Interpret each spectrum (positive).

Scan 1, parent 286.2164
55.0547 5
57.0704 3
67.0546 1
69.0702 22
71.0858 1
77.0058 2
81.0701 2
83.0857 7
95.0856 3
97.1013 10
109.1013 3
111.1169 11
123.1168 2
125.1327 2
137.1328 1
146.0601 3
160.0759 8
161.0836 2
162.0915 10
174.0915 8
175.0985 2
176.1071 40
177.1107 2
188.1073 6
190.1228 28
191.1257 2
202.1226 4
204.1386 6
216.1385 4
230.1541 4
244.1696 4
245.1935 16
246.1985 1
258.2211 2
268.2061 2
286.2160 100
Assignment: Main product ions: 190.1228 C12H16NO+, 176.1071 C11H14NO+. Ion formula C19H28NO+; adduct and structure open. (p = 0.98). Retention 4.4 min.

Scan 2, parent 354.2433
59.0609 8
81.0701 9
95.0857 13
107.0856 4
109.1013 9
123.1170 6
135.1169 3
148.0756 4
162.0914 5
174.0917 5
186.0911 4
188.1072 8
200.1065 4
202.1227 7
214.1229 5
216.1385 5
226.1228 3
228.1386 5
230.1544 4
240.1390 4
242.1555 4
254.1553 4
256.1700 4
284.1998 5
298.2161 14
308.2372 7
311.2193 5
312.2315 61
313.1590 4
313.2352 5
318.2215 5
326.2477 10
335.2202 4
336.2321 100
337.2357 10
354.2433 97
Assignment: Ion formula C23H32NO2+; adduct and structure open. (p = 1.00). Retention 4.4 min.

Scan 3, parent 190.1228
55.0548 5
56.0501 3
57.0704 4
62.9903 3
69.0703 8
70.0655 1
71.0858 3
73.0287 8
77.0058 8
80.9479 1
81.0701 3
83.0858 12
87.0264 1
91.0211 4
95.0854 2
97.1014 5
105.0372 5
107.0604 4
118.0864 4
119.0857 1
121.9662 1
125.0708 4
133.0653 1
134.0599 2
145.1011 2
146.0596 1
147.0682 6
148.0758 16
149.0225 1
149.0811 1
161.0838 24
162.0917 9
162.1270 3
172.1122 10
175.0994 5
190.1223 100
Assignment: Fragments: 172.1122 C12H14N+, 162.0917 C10H12NO+, 148.0758 C9H10NO+, 83.0858 C6H11+. Ion formula C12H16NO+; adduct and structure open. (p = 1.00). Retention 4.5 min.

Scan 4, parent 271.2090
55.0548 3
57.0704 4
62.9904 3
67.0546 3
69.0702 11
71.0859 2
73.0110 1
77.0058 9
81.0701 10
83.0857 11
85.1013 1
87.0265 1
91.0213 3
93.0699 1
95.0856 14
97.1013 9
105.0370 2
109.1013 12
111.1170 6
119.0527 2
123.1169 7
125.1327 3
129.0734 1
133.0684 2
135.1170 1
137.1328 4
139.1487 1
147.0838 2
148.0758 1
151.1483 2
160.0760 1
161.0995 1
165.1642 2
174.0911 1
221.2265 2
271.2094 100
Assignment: Ion formula C16H31OS+; adduct and structure open. (p = 0.95). Retention 4.5 min.

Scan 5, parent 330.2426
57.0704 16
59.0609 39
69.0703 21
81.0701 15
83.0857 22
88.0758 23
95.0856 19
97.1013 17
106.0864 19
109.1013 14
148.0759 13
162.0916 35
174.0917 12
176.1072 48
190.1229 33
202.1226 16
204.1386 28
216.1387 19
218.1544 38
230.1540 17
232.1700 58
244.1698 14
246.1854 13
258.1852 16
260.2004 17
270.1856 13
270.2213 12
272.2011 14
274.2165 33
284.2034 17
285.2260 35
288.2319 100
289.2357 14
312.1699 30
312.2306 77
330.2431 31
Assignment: C21H32NO2+; most likely C21H31NO2 as [M+H]+. No structure assigned. (p = 0.83). Retention 4.5 min.

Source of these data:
Source given for the study: environmental samples
MS platform: Q Exactive
Preparation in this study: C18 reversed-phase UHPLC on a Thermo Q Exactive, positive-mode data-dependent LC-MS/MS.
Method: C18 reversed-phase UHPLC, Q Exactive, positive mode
Data set: EMP 500 Metabolomics
MassIVE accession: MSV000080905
